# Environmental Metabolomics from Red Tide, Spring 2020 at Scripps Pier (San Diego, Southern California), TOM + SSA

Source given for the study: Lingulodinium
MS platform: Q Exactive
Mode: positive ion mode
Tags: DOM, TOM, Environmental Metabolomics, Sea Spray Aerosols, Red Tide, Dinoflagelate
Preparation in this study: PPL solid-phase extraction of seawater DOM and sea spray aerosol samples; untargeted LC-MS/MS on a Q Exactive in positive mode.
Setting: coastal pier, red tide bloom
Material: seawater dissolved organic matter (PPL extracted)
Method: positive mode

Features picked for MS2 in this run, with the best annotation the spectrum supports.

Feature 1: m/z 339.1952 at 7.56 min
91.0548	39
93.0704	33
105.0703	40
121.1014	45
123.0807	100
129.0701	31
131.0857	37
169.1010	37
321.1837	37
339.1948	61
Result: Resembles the [M+H]+ spectrum of Etonogestrel (C#CC1(O)CCC2C3CC=C4CC(=O)CCC4C3C(=C)CC21CC, m/z 325.2162); the precursor differs by +O -H2. Ion C22H27O3+, neutral C22H26O3. The formula is firmer than the structure.
Peak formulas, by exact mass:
  339.1948 precursor
  169.1010 C13H13+ loss of C9H14O3
  131.0857 C10H11+
  129.0701 C10H9+
  123.0807 C8H11O+
  121.1014 C9H13+
  105.0703 C8H9+
  93.0704 C7H9+
  91.0548 C7H7+

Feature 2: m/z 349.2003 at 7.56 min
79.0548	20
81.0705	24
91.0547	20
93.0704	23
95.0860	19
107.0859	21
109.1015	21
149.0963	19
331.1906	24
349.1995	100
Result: Ion formula C20H29O5+; adduct and structure open.
Peak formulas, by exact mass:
  349.1995 precursor
  331.1906 C20H27O4+ loss of H2O
  149.0963 C10H13O+
  109.1015 C8H13+
  107.0859 C8H11+
  95.0860 C7H11+
  93.0704 C7H9+
  91.0547 C7H7+
  81.0705 C6H9+
  79.0548 C6H7+

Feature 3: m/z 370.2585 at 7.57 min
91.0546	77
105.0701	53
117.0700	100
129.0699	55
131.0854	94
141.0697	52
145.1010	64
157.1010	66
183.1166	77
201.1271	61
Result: Ion formula C20H36NO5+; adduct and structure open.
Peak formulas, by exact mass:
  201.1271 C14H17O+ loss of C6H19NO4
  183.1166 C14H15+ loss of C6H21NO5
  157.1010 C12H13+
  145.1010 C11H13+
  141.0697 C11H9+
  131.0854 C10H11+
  129.0699 C10H9+
  117.0700 C9H9+
  105.0701 C8H9+
  91.0546 C7H7+
